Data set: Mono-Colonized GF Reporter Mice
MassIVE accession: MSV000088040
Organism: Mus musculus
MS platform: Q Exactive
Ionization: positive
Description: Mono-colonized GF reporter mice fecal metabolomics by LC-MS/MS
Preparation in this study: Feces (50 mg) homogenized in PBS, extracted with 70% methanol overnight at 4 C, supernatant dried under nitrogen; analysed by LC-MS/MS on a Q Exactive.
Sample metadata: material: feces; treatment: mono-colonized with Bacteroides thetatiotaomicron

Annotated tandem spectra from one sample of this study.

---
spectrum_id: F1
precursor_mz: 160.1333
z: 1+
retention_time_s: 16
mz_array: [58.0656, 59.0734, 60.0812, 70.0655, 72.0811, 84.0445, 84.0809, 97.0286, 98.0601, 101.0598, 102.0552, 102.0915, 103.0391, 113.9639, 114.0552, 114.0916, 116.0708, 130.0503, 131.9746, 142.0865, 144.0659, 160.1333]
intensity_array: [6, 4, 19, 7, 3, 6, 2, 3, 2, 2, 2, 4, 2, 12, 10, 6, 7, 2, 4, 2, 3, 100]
annotation: ["C3H8N+ loss of C5H10O2", null, "C3H10N+ loss of C5H8O2", "C4H8N+ loss of C4H10O2", "C4H10N+ loss of C4H8O2", "C4H6NO+ loss of C4H12O", "C5H10N+ loss of C3H8O2", null, "C5H8NO+ loss of C3H10O", "C5H9O2+ loss of C3H9N", "C4H8NO2+ loss of C4H10", "C5H12NO+ loss of C3H6O", null, null, null, "C6H12NO+ loss of C2H6O", "C5H10NO2+ loss of C3H8", null, null, null, null, "precursor"]
Ion formula C8H18NO2+; adduct and structure open.

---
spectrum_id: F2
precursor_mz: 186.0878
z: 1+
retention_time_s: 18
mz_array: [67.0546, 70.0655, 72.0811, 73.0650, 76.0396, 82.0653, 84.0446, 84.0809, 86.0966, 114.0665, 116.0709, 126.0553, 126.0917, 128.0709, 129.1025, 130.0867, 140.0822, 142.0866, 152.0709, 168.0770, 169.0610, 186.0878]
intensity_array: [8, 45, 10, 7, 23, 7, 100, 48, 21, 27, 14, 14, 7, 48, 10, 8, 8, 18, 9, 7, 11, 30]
annotation: ["C5H7+ loss of C2H5N3O3", "C4H8N+ loss of C3H4N2O3", "C4H10N+ loss of C3H2N2O3", "C4H9O+ loss of C3H3N3O2", "C2H6NO2+ loss of C5H6N2O", "C5H8N+ loss of C2H4N2O3", "C4H6NO+ loss of C3H6N2O2", "C5H10N+ loss of C2H2N2O3", "C5H12N+ loss of C2N2O3", "C4H8N3O+ loss of C3H4O2", "C5H10NO2+ loss of C2H2N2O", "C6H8NO2+ loss of CH4N2O", null, "C6H10NO2+ loss of CH2N2O", null, "C6H12NO2+ loss of CN2O", "C6H10N3O+ loss of CH2O2", null, null, "C7H10N3O2+ loss of H2O", "C7H9N2O3+ loss of NH3", "precursor"]
Ion formula C7H12N3O3+; adduct and structure open. Class: Carboxylic acids and derivatives.

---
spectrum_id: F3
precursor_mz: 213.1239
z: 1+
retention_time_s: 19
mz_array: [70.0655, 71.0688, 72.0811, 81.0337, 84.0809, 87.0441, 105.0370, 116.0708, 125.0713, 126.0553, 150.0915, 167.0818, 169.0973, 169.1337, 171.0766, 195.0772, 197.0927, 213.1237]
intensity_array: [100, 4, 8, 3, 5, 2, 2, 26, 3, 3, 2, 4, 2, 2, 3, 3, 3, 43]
annotation: ["C4H8N+ loss of C6H9NO3", null, "C4H10N+ loss of C6H7NO3", null, "C5H10N+ loss of C5H7NO3", null, null, "C5H10NO2+ loss of C5H7NO", null, null, null, "C8H11N2O2+ loss of C2H6O", null, null, null, null, null, "precursor"]
Ion formula C10H17N2O3+; adduct and structure open. Class: Carboxylic acids and derivatives.

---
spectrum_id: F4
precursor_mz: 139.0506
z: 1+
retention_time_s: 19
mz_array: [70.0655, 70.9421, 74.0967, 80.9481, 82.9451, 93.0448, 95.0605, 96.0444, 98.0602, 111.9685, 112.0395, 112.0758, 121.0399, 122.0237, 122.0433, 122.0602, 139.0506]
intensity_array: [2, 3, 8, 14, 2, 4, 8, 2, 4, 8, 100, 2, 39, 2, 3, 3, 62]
annotation: [null, null, null, null, null, "C5H5N2+ loss of CH2O2", "C5H7N2+ loss of CO2", null, null, null, "C5H6NO2+ loss of HCN", null, "C6H5N2O+ loss of H2O", null, null, null, "precursor"]
Ion C6H7N2O2+, likely [M+H]+ of C6H6N2O2; structure open.
Structure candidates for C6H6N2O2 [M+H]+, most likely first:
0.09 2-aminonicotinic acid, Nc1ncccc1C(=O)O
0.08 Urocanic acid, O=C(O)C=Cc1cnc[nH]1
0.83 something else

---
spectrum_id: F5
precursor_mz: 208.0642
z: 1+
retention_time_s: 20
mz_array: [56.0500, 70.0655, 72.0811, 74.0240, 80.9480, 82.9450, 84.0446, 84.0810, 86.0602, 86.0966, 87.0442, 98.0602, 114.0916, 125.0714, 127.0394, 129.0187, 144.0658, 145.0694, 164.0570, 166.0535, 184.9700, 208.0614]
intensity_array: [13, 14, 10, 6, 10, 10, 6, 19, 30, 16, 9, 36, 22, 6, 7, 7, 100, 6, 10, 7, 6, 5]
annotation: ["C3H6N+ loss of C4H8O4S", "C4H8N+ loss of C3H6O4S", "C4H10N+ loss of C3H4O4S", "C2H4NO2+ loss of C5H10O2S", null, null, "C4H6NO+ loss of C3H8O3S", "C5H10N+ loss of C2H4O4S", "C4H8NO+ loss of C3H6O3S", "C5H12N+ loss of C2H2O4S", "C4H7O2+ loss of C3H7NO2S", "C5H8NO+ loss of C2H6O3S", "C6H12NO+ loss of CH2O3S", null, "C6H7O3+ loss of CH7NOS", "C5H5O4+ loss of C2H9NS", "C6H10NO3+ loss of CH4OS", null, null, "C5H12NO3S+ loss of C2H2O", null, null]
Ion C7H14NO4S+, likely [M+H]+ of C7H13NO4S; structure open. Class: Carboxylic acids and derivatives.
Structure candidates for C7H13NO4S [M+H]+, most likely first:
0.16 N-Acetylmethionine sulfoxide, CC(=O)NC(CCS(C)=O)C(=O)O
0.84 something else

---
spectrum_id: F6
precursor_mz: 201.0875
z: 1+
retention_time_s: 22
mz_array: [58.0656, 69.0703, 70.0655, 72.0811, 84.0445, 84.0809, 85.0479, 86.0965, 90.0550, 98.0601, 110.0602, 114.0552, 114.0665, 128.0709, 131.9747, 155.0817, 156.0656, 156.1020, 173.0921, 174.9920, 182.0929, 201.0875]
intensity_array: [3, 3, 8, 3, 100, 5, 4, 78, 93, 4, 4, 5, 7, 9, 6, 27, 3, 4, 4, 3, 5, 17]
annotation: [null, null, "C4H8N+ loss of C4H5NO4", null, "C4H6NO+ loss of C4H7NO3", "C5H10N+ loss of C3H3NO4", null, "C5H12N+ loss of C3HNO4", "C3H8NO2+ loss of C5H5NO2", null, null, "C5H8NO2+ loss of C3H5NO2", null, "C6H10NO2+ loss of C2H3NO2", null, "C7H11N2O2+ loss of CH2O2", null, null, "C7H13N2O3+ loss of CO", null, null, "precursor"]
Ion formula C8H13N2O4+; adduct and structure open. Class: Carboxylic acids and derivatives.

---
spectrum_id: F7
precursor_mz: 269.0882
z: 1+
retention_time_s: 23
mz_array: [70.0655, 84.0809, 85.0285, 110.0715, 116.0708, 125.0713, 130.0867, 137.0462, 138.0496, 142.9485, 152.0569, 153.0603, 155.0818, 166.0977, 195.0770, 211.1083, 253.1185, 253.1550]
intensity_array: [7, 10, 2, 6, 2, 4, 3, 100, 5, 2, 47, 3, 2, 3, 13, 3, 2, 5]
annotation: ["C4H8N+ loss of C6H5N3O5", "C5H10N+ loss of C5H3N3O5", null, "C5H8N3+ loss of C5H5NO5", null, "C6H9N2O+ loss of C4H4N2O4", null, "C5H5N4O+ loss of C5H8O4", null, null, null, null, null, null, "C9H11N2O3+ loss of CH2N2O2", null, null, null]
Ion C10H13N4O5+, likely [M+H]+ of C10H12N4O5; structure open.
Structure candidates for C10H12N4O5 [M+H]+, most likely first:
0.10 Inosine, O=c1nc[nH]c2c1ncn2C1OC(CO)C(O)C1O
0.03 Allopurinol riboside, OCC1OC(n2ncc3c(O)ncnc32)C(O)C1O
0.87 something else

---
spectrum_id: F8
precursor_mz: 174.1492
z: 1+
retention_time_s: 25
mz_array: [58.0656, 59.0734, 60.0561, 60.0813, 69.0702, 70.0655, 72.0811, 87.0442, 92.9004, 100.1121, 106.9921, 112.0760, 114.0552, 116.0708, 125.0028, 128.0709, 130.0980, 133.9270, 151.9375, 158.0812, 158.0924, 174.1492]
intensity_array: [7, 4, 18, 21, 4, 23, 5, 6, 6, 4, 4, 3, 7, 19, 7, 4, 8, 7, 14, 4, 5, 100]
annotation: ["C3H8N+ loss of C6H12O2", null, null, "C3H10N+ loss of C6H10O2", "C5H9+ loss of C4H11NO2", "C4H8N+ loss of C5H12O2", "C4H10N+ loss of C5H10O2", "C4H7O2+ loss of C5H13N", null, "C6H14N+ loss of C3H6O2", null, "C6H10NO+ loss of C3H10O", null, "C5H10NO2+ loss of C4H10", null, null, null, null, null, null, null, "precursor"]
Ion formula C9H20NO2+; adduct and structure open.

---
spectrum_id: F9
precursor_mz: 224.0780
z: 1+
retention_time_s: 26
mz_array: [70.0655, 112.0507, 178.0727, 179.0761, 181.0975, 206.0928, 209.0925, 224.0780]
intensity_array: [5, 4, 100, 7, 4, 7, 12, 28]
annotation: ["C4H8N+ loss of C4H2N4O3", "C4H6N3O+ loss of C4H4N2O2", "C7H8N5O+ loss of CH2O2", null, null, null, null, "precursor"]
Ion formula C8H10N5O3+; adduct and structure open.

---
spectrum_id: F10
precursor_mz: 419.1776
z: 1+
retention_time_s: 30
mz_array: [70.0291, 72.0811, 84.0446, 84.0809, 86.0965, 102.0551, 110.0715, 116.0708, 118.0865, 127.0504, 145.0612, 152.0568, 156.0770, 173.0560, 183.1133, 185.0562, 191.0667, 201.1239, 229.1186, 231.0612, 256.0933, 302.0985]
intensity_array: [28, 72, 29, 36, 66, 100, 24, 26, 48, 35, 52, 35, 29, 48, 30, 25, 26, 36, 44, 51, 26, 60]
annotation: ["C3H4NO+", "C4H10N+", "C4H6NO+", "C5H10N+", "C5H12N+", "C4H8NO2+", "C5H8N3+", "C5H10NO2+", "C5H12NO2+", "C5H7N2O2+", "C5H9N2O3+", null, "C6H10N3O2+", "C6H9N2O4+", "C9H15N2O2+", "C7H9N2O4+", "C6H11N2O5+", "C9H17N2O3+", "C10H17N2O4+ loss of C6H10N2O5", "C8H11N2O6+ loss of C8H16N2O3", "C10H14N3O5+ loss of C6H13NO4", "C11H16N3O7+ loss of C5H11NO2"]
Ion C16H27N4O9+, likely [M+H]+ of C16H26N4O9; structure open.

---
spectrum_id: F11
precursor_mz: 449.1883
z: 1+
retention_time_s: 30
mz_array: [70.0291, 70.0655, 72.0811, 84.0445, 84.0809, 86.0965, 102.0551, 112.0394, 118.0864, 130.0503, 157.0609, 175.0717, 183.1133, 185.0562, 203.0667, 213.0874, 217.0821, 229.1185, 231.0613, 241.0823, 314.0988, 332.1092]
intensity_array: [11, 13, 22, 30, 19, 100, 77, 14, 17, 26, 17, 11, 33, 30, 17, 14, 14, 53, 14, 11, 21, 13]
annotation: ["C3H4NO+", "C4H8N+", "C4H10N+", "C4H6NO+", "C5H10N+", "C5H12N+", "C4H8NO2+", "C5H6NO2+", "C5H12NO2+", "C5H8NO3+", "C6H9N2O3+", "C6H11N2O4+", "C9H15N2O2+", "C7H9N2O4+", "C7H11N2O5+", "C9H13N2O4+", "C8H13N2O5+", "C10H17N2O4+", "C8H11N2O6+", "C10H13N2O5+", "C12H16N3O7+ loss of C5H13NO3", "C12H18N3O8+ loss of C5H11NO2"]
Ion C17H29N4O10+, likely [M+H]+ of C17H28N4O10; structure open. Class: Polypeptides.

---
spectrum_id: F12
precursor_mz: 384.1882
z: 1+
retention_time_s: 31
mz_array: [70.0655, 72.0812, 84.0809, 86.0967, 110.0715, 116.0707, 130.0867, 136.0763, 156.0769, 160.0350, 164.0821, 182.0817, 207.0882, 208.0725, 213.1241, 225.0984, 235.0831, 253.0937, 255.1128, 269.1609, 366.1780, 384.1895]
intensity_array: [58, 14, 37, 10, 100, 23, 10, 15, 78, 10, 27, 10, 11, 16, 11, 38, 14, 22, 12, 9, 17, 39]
annotation: ["C4H8N+", "C4H10N+", "C5H10N+", "C5H12N+", "C5H8N3+", "C5H10NO2+", "C6H12NO2+", "C8H10NO+", "C6H10N3O2+", "C4H6N3O4+", "C8H10N3O+", "C9H12NO3+", "C9H11N4O2+ loss of C7H15NO4", "C9H10N3O3+ loss of C7H16N2O3", "C10H17N2O3+ loss of C6H9N3O3", "C9H13N4O3+ loss of C7H13NO3", "C10H11N4O3+ loss of C6H15NO3", "C10H13N4O4+ loss of C6H13NO2", "C15H15N2O2+ loss of CH11N3O4", "C12H21N4O3+ loss of C4H5NO3", "C16H24N5O5+ loss of H2O", "precursor"]
Formula C16H25N5O6 ([M+H]+), rings plus double bonds: 7. No structure assigned.

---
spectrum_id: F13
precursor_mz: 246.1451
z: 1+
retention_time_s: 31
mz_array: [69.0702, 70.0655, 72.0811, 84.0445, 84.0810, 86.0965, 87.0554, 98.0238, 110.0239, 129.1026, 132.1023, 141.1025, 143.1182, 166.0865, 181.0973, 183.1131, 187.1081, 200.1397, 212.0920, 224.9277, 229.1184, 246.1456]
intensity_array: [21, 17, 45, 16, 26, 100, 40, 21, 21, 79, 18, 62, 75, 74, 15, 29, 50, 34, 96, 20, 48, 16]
annotation: ["C5H9+ loss of C5H11N3O4", "C4H8N+ loss of C6H12N2O4", "C4H10N+ loss of C6H10N2O4", "C4H6NO+ loss of C6H14N2O3", "C5H10N+ loss of C5H10N2O4", "C5H12N+ loss of C5H8N2O4", "C3H7N2O+ loss of C7H13NO3", "C4H4NO2+ loss of C6H16N2O2", "C5H4NO2+ loss of C5H16N2O2", "C6H13N2O+ loss of C4H7NO3", "C6H14NO2+ loss of C4H6N2O2", "C7H13N2O+ loss of C3H7NO3", "C7H15N2O+ loss of C3H5NO3", "C9H12NO2+ loss of CH8N2O2", "C9H13N2O2+ loss of CH7NO2", "C9H15N2O2+ loss of CH5NO2", "C8H15N2O3+ loss of C2H5NO", "C9H18N3O2+ loss of CH2O2", null, null, "C10H17N2O4+ loss of NH3", "precursor"]
Ion C10H20N3O4+, likely [M+H]+ of C10H19N3O4; structure open. Class: Carboxylic acids and derivatives.

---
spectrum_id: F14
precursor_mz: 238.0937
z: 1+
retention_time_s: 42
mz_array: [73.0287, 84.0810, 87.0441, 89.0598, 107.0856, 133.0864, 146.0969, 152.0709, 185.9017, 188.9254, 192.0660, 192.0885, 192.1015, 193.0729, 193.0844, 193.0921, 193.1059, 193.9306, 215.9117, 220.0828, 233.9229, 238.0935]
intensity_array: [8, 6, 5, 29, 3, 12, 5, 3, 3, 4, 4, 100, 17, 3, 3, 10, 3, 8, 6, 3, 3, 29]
annotation: ["C3H5O2+ loss of C6H7N5O", "C5H10N+ loss of C4H2N4O3", "C4H7O2+ loss of C5H5N5O", "C4H9O2+ loss of C5H3N5O", null, null, null, null, null, null, null, "C8H10N5O+ loss of CH2O2", null, null, null, null, null, null, null, null, null, "precursor"]
Tentative composition C9H12N5O3+.
Structure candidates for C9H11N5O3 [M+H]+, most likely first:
0.32 Sepiapterin, CC(O)C(=O)C1=Nc2c([nH]c(N)nc2=O)NC1
0.68 something else

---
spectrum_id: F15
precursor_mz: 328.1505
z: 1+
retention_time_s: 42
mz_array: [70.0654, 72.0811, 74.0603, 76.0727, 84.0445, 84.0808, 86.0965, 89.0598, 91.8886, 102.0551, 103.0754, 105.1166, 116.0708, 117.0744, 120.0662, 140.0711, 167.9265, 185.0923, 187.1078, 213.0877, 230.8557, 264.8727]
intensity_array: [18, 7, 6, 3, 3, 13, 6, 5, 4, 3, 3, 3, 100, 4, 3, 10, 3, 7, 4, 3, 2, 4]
annotation: ["C4H8N+", "C4H10N+", "C3H8NO+", null, null, "C5H10N+", "C5H12N+", "C4H9O2+", null, null, null, null, "C5H10NO2+", null, null, "C7H10NO2+ loss of C7H12N2O4", null, "C8H13N2O3+ loss of C6H9NO3", "C8H15N2O3+ loss of C6H7NO3", null, null, null]
Ion C14H22N3O6+, likely [M+H]+ of C14H21N3O6; structure open.
Structure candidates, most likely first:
0.16 CC(O)C(NC(=O)C1CCC(=O)N1)C(=O)N1CCCC1C(=O)O as [M+H]+ (in silico)
0.05 Glu-Thr-Pro, CC(O)C(NC(=O)C(N)CCC(=O)O)C(=O)N1CCCC1C(=O)O as [M+H-H2O]+
0.79 something else

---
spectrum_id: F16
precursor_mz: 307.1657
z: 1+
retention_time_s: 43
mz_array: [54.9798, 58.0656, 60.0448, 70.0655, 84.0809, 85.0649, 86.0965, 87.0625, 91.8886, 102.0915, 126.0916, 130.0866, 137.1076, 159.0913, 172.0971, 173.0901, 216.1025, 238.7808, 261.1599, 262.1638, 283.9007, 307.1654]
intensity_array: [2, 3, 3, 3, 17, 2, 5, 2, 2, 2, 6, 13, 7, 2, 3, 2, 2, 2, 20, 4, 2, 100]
annotation: [null, "C3H8N+", "C2H6NO+", "C4H8N+", "C5H10N+", "C5H9O+", "C5H12N+", null, null, "C5H12NO+", "C7H12NO+ loss of C9H11NO3", "C6H12NO2+ loss of C10H11NO2", "C8H13N2+ loss of C8H10O4", "C10H11N2+ loss of C6H12O4", "C8H14NO3+ loss of C8H9NO", null, "C13H14NO2+ loss of C3H9NO2", null, "C15H21N2O2+ loss of CH2O2", null, null, "precursor"]
Ion formula C16H23N2O4+; adduct and structure open.

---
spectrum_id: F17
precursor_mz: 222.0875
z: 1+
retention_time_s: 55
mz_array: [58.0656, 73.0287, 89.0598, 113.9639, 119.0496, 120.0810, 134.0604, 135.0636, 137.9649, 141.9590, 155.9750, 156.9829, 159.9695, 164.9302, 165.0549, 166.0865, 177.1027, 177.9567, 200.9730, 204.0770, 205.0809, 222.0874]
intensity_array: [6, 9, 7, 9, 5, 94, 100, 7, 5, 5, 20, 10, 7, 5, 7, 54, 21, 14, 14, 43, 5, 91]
annotation: ["C3H8N+ loss of C7H4N2O3", "C3H5O2+ loss of C7H7N3O", "C4H9O2+ loss of C6H3N3O", null, "C8H7O+ loss of C2H5N3O2", "C8H10N+ loss of C2H2N2O3", "C8H8NO+ loss of C2H4N2O2", null, null, null, null, null, null, null, "C9H9O3+ loss of CH3N3", "C9H12NO2+ loss of CN2O", null, null, null, "C10H10N3O2+ loss of H2O", null, "precursor"]
Tentative composition C10H12N3O3+.

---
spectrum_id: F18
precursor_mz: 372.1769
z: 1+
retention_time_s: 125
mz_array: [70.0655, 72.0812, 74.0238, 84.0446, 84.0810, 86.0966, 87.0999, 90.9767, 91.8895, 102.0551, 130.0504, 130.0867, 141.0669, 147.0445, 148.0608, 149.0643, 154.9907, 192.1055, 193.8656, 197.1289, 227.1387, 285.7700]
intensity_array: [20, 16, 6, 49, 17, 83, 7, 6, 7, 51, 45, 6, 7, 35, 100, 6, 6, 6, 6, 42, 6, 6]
annotation: ["C4H8N+", "C4H10N+", "C2H4NO2+", "C4H6NO+", "C5H10N+", "C5H12N+", null, null, null, "C4H8NO2+", "C5H8NO3+", "C6H12NO2+", "C6H9N2O2+", "C9H7O2+", "C5H10NO4+", null, null, null, null, "C10H17N2O2+ loss of C6H9NO5", "C11H19N2O3+ loss of C5H7NO4", null]
Ion C16H26N3O7+, likely [M+H]+ of C16H25N3O7; structure open. Class: Polypeptides.
Structure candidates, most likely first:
0.15 CC(C)CC(NC(=O)C1CCC(=O)N1)C(=O)NC(CCC(=O)O)C(=O)O as [M+H]+ (in silico)
0.10 Glu-Leu-Glu, CC(C)CC(NC(=O)C(N)CCC(=O)O)C(=O)NC(CCC(=O)O)C(=O)O as [M+H-H2O]+
0.75 something else

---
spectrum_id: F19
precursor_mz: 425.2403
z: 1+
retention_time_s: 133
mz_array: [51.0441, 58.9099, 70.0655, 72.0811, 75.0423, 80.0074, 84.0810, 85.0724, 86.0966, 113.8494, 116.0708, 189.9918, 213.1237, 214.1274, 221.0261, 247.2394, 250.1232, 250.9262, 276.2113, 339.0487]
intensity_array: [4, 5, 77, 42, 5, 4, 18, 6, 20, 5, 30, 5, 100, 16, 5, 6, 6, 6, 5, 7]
annotation: [null, null, "C4H8N+", "C4H10N+", null, null, "C5H10N+", null, "C5H12N+", null, "C5H10NO2+", null, "C10H17N2O3+", null, null, null, "C17H16NO+ loss of C3H17N3O5", null, null, null]
Ion formula C20H33N4O6+; adduct and structure open. Class: Polypeptides.

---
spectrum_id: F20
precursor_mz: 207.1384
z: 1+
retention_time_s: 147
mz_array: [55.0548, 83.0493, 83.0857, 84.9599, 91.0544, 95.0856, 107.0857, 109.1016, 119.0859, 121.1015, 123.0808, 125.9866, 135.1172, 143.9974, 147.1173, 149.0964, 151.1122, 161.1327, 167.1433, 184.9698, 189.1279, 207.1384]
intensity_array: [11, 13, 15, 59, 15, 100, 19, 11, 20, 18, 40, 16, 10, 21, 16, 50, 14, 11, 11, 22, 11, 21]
annotation: ["C4H7+ loss of C9H12O2", "C5H7O+ loss of C8H12O", "C6H11+ loss of C7H8O2", null, "C7H7+ loss of C6H12O2", "C7H11+ loss of C6H8O2", "C8H11+ loss of C5H8O2", "C8H13+ loss of C5H6O2", "C9H11+ loss of C4H8O2", "C9H13+ loss of C4H6O2", "C8H11O+ loss of C5H8O", null, "C10H15+ loss of C3H4O2", null, "C11H15+ loss of C2H4O2", "C10H13O+ loss of C3H6O", "C10H15O+ loss of C3H4O", "C12H17+ loss of CH2O2", null, null, "C13H17O+ loss of H2O", "precursor"]
Ion formula C13H19O2+; adduct and structure open.

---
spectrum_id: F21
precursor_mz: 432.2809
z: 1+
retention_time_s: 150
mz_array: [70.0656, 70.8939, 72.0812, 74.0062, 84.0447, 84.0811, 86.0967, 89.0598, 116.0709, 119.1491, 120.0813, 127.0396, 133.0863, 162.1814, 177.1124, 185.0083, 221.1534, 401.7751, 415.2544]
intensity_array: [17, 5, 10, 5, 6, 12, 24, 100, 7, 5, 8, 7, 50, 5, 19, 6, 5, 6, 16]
annotation: [null, null, null, null, null, null, null, "C4H9O2+", null, null, null, "C6H7O3+", "C6H13O3+", null, "C8H17O4+", null, "C14H21O2+", null, "C18H39O10+ loss of NH3"]
Ion formula C18H42NO10+; adduct and structure open. Class: Organooxygen compounds.

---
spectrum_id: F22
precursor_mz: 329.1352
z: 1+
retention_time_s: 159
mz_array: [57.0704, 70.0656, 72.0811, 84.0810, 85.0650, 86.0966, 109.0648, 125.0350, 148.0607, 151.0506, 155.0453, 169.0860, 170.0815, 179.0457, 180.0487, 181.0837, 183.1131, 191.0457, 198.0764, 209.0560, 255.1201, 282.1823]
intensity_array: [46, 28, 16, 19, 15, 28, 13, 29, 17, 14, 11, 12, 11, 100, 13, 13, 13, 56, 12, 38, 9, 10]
annotation: ["C4H9+", "C4H8N+", "C4H10N+", "C5H10N+", "C5H9O+", "C5H12N+", "C7H9O+", "C5H5N2O2+", "C5H10NO4+ loss of C9H11NO3", "C7H7N2O2+ loss of C7H14O5", "C6H7N2O3+ loss of C8H14O4", "C9H13O3+ loss of C5H8N2O4", "C8H12NO3+ loss of C6H9NO4", "C8H7N2O3+ loss of C6H14O4", null, null, "C9H15N2O2+ loss of C5H6O5", null, "C9H12NO4+ loss of C5H9NO3", "C9H9N2O4+ loss of C5H12O3", null, null]
Ion C14H21N2O7+, likely [M+H]+ of C14H20N2O7; structure open.

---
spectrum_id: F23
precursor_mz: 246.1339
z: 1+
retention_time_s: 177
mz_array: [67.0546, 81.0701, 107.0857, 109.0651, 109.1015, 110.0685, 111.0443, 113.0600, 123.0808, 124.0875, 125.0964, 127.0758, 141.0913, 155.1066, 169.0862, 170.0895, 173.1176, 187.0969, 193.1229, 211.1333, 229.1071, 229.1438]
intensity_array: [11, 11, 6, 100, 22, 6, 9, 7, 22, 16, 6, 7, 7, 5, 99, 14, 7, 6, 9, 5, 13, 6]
annotation: ["C5H7+ loss of C6H13NO5", "C6H9+ loss of C5H11NO5", "C8H11+ loss of C3H9NO5", "C7H9O+ loss of C4H11NO4", "C8H13+ loss of C3H7NO5", null, "C6H7O2+ loss of C5H13NO3", "C6H9O2+ loss of C5H11NO3", "C8H11O+ loss of C3H9NO4", null, "C8H13O+ loss of C3H7NO4", "C7H11O2+ loss of C4H9NO3", "C8H13O2+ loss of C3H7NO3", "C9H15O2+ loss of C2H5NO3", "C9H13O3+ loss of C2H7NO2", null, "C9H17O3+ loss of C2H3NO2", "C9H15O4+ loss of C2H5NO", null, null, "C11H17O5+ loss of NH3", null]
Ion C11H20NO5+, likely [M+NH4]+ of C11H16O5; structure open.

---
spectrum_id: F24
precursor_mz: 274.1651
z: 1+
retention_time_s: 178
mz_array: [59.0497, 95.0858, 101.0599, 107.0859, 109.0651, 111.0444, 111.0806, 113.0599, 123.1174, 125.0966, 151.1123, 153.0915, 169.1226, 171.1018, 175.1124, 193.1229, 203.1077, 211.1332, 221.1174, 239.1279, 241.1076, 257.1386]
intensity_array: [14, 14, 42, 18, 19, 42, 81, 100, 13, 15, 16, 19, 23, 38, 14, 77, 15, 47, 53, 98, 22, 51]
annotation: ["C3H7O+", "C7H11+ loss of C6H13NO5", "C5H9O2+ loss of C8H15NO3", "C8H11+ loss of C5H13NO5", "C7H9O+ loss of C6H15NO4", "C6H7O2+ loss of C7H17NO3", "C7H11O+ loss of C6H13NO4", "C6H9O2+ loss of C7H15NO3", "C9H15+ loss of C4H9NO5", "C8H13O+ loss of C5H11NO4", "C10H15O+ loss of C3H9NO4", "C9H13O2+ loss of C4H11NO3", "C10H17O2+ loss of C3H7NO3", "C9H15O3+ loss of C4H9NO2", "C12H15O+ loss of CH9NO4", "C12H17O2+ loss of CH7NO3", "C13H15O2+ loss of H9NO3", "C12H19O3+ loss of CH5NO2", "C13H17O3+ loss of 2 H2O + NH3", "C13H19O4+ loss of H2O + NH3", null, "C13H21O5+ loss of NH3"]
Ion formula C13H24NO5+; adduct and structure open.

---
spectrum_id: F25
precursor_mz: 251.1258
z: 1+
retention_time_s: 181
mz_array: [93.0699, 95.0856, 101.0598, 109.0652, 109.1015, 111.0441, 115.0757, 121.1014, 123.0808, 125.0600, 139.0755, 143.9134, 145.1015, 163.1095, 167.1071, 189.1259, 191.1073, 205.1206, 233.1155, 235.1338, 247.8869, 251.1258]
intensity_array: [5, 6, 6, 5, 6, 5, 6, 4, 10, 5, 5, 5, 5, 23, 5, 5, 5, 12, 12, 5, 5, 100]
annotation: ["C7H9+ loss of C5H11NaO4", "C7H11+ loss of C5H9NaO4", "C5H9O2+ loss of C7H11NaO2", "C7H9O+ loss of C5H11NaO3", "C8H13+ loss of C4H7NaO4", "C6H7O2+ loss of C6H13NaO2", "C6H11O2+ loss of C6H9NaO2", "C9H13+ loss of C3H7NaO4", "C8H11O+ loss of C4H9NaO3", "C7H9O2+ loss of C5H11NaO2", "C8H11O2+ loss of C4H9NaO2", null, "C11H13+ loss of CH7NaO4", "C9H16NaO+ loss of C3H4O3", "C10H15O2+ loss of C2H5NaO2", "C11H18NaO+ loss of CH2O3", "C12H15O2+ loss of H5NaO2", "C11H18NaO2+ loss of CH2O2", "C12H18NaO3+ loss of H2O", null, null, "precursor"]
Ion C12H20NaO4+, likely [M+Na]+ of C12H20O4; structure open.
